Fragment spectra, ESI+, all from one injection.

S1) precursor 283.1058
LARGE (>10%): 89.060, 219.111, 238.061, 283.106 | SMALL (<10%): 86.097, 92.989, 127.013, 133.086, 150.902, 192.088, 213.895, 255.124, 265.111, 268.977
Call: [M+Na]+ of C14H16N2O3: cyclo(tyrosyl-prolyl), O=C1NC(Cc2ccc(O)cc2)C(=O)N2CCCC12, or an isomer much like it. Another ion of the same compound would help confirm this. (p = 0.93). Elutes at 1.0 min.

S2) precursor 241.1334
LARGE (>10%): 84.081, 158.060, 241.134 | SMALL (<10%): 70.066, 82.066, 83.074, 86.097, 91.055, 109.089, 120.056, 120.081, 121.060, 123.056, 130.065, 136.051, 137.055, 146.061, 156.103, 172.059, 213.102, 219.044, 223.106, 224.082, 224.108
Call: Fragment formulas: 158.060 C10H8NO+, 84.081 C5H10N+. C15H17N2O+; most likely C15H16N2O as [M+H]+. No structure assigned. (p = 0.72). Elutes at 1.2 min.

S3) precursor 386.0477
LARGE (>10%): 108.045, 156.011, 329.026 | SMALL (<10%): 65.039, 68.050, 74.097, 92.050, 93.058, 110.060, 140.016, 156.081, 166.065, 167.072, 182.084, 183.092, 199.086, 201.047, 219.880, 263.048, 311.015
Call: Fragment formulas: 329.026 C12H13N2O5S2+, 156.011 C6H6NO2S+, 108.045 C6H6NO+, 92.050 C6H6N+. C14H16N3O6S2+; most likely C14H15N3O6S2 as [M+H]+. No structure assigned. (p = 1.00). Elutes at 1.2 min.
Possible structures for C14H15N3O6S2 [M+H]+ (probability): Nc1ccc(S(=O)(=O)Nc2ccc(S(=O)(=O)NCC(=O)O)cc2)cc1, p=0.24; COC(=O)NS(=O)(=O)c1ccc(NS(=O)(=O)c2ccc(N)cc2)cc1 (in silico), p=0.03; something else, p=0.73

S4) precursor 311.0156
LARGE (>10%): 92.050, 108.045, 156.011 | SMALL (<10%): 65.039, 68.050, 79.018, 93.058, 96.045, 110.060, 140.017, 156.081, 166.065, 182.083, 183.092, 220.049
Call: Composition C12H11N2O4S2+; not identified further. (p = 0.92). Elutes at 1.2 min.

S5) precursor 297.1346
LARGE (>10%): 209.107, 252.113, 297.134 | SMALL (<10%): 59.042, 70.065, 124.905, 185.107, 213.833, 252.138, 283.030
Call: Main product ions: 252.113 C15H14N3O+, 209.107 C14H13N2+. Ion formula probably C16H17N4O2+. (p = 0.67). Elutes at 1.8 min.

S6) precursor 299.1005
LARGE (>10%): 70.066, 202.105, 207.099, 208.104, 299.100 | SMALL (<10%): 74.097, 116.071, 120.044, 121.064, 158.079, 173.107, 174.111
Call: Composition C14H16N2NaO4+; not identified further. Another ion of the same compound would help confirm this. (p = 0.96). Elutes at 2.0 min.

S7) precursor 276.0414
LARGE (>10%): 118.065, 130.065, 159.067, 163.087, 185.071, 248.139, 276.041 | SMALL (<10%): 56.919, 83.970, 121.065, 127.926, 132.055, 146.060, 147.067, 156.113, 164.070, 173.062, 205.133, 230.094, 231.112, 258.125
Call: C10H11N3NaO3S+; most likely C10H11N3O3S as [M+Na]+. No structure assigned. Another ion of the same compound would help confirm this. (p = 0.93). Elutes at 2.1 min.

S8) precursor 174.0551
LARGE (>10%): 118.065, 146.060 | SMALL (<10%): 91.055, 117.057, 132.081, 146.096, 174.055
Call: Fragments: 146.060 C9H8NO+, 118.065 C8H8N+. Composition C10H8NO2+; not identified further. (p = 1.00). Elutes at 2.1 min.

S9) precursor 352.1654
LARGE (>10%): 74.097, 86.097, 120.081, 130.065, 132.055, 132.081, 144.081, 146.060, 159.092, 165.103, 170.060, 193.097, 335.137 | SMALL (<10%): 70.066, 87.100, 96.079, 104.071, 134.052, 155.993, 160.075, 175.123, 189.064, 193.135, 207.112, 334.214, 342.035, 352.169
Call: Assigned ions: 159.092 C10H11N2+, 144.081 C10H10N+, 130.065 C9H8N+. [M+H]+ of C20H21N3O3. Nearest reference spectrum Trp-Phe, C(c1c[nH]c2ccccc12)C(N)C(=O)NC(Cc1ccccc1)C(=O)O; the fit is partial, so an isomer is as likely. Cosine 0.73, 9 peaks. Elutes at 2.2 min.

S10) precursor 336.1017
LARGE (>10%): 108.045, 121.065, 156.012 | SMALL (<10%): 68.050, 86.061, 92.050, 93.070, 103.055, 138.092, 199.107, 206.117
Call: Assigned ions: 156.012 C6H6NO2S+, 121.065 C8H9O+, 108.045 C6H6NO+. C15H18N3O4S+; most likely C15H17N3O4S as [M+H]+. No structure assigned. Likely class: Benzene and substituted derivatives. (p = 0.99). Elutes at 2.2 min.

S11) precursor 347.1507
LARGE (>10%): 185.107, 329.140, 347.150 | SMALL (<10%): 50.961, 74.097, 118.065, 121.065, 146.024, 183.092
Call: Fragments: 329.140 C20H17N4O+, 185.107 C12H13N2+. Ion formula probably C20H19N4O2+. (p = 0.78). Elutes at 2.7 min.

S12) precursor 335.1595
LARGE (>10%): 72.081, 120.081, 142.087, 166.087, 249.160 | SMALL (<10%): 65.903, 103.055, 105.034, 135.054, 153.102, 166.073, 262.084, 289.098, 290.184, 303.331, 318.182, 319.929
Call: Main product ions: 166.087 C9H12NO2+, 120.081 C8H10N+. C17H23N2O5+; most likely C17H22N2O5 as [M+H]+. No structure assigned. Likely class: Carboxylic acids and derivatives. (p = 0.95). Elutes at 2.9 min.
Possible structures for C17H22N2O5 [M+H]+ (probability): CC(=O)C(=O)NC(C(=O)NC(Cc1ccccc1)C(=O)O)C(C)C (in silico), p=0.20; something else, p=0.80

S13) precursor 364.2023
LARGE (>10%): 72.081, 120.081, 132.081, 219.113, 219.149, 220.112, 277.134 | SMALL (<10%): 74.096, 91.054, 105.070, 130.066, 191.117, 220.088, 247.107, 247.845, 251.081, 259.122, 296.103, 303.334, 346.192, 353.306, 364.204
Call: Fragments: 220.112 C16H14N+, 132.081 C9H10N+. C22H26N3O2+; most likely C22H25N3O2 as [M+H]+. No structure assigned. (p = 0.86). Elutes at 3.0 min.

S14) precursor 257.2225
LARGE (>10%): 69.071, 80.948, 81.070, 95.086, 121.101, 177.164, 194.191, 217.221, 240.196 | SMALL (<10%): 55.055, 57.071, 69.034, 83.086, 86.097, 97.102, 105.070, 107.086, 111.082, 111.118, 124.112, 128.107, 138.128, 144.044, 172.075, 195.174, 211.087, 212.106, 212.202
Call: Fragments: 240.196 C14H26NO2+, 194.191 C13H24N+, 177.164 C13H21+, 95.086 C7H11+. C14H29N2O2+; most likely C14H28N2O2 as [M+H]+. No structure assigned. (p = 0.76). Elutes at 3.1 min.
Possible structures (probability): tetradecanediamide, NC(=O)CCCCCCCCCCCCC(N)=O as [M+H]+, p=0.44; 13-cyanotridecanoic acid, N#CCCCCCCCCCCCCC(=O)O as [M+NH4]+, p=0.07; something else, p=0.49

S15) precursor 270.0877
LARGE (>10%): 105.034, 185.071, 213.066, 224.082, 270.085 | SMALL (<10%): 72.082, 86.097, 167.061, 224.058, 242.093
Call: Fragment formulas: 224.082 C13H10N3O+, 213.066 C12H9N2O2+, 185.071 C11H9N2O+. C14H12N3O3+; most likely C14H11N3O3 as [M+H]+. No structure assigned. (p = 1.00). Elutes at 3.3 min.
Possible structures for C14H11N3O3 [M+H]+ (probability): O=C(O)CNC(=O)c1nccc2c1[nH]c1ccccc12 (in silico), p=0.13; O=C(O)CNC(=O)c1cc2c(cn1)[nH]c1ccccc12 (in silico), p=0.07; something else, p=0.80

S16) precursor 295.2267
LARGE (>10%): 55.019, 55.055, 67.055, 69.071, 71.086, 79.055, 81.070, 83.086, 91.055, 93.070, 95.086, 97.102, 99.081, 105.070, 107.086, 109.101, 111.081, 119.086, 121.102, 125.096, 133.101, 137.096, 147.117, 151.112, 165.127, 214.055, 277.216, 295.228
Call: Peaks explained: 81.070 C6H9+, 67.055 C5H7+. C18H30O3, seen as [M+H]+: FA 18:3;O. Elutes at 3.4 min.

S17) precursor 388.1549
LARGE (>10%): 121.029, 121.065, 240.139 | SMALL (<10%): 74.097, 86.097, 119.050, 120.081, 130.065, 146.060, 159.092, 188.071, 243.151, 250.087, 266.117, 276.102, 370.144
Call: Ion formula probably C24H22NO4+. (p = 0.50). Elutes at 3.4 min.

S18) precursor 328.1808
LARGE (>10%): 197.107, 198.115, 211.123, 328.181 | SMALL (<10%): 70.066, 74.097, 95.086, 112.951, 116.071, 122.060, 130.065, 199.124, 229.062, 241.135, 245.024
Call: Fragments: 211.123 C14H15N2+, 199.124 C13H15N2+, 197.107 C13H13N2+, 130.065 C9H8N+, 74.097 C4H12N+, 70.066 C4H8N+. Level 4: C22H22N3+. Elutes at 3.4 min.

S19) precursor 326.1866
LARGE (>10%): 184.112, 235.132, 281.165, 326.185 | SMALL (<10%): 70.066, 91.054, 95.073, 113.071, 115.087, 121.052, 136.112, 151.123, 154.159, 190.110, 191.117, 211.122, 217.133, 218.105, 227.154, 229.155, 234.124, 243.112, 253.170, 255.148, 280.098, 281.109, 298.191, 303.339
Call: Assigned ions: 281.165 C18H21N2O+, 184.112 C13H14N+. Ion formula probably C19H24N3O2+. (p = 0.56). Elutes at 3.5 min.

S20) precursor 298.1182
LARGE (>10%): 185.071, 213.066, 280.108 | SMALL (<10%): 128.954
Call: Main product ions: 280.108 C16H14N3O2+, 213.066 C12H9N2O2+, 185.071 C11H9N2O+. C16H16N3O3+; most likely C16H15N3O3 as [M+H]+. No structure assigned. (p = 0.99). Elutes at 3.5 min.
Possible structures for C16H15N3O3 [M+H]+ (probability): O=C(O)CCCNC(=O)c1cc2c(cn1)[nH]c1ccccc12 (in silico), p=0.17; something else, p=0.83

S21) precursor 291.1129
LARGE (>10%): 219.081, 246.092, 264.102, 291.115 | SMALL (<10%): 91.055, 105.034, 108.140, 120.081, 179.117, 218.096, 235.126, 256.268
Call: Main product ions: 264.102 C17H14NO2+, 246.092 C17H12NO+, 219.081 C16H11O+, 218.096 C16H12N+. Ion formula probably C18H15N2O2+. (p = 0.83). Elutes at 3.5 min.

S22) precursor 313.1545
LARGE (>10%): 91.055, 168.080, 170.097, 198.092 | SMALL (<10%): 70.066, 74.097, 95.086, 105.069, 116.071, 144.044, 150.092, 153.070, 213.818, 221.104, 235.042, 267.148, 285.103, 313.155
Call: Fragment formulas: 198.092 C13H12NO+, 170.097 C12H12N+, 168.080 C12H10N+, 91.055 C7H7+. C18H21N2O3+; most likely C18H20N2O3 as [M+H]+. No structure assigned. Likely class: Carboxylic acids and derivatives. (p = 0.96). Elutes at 3.7 min.

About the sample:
Sample origin: Bacillus subtilis
Sample: treatment: asulam
Title: ChemProp2-Xenobiotic Metabolism
Tags: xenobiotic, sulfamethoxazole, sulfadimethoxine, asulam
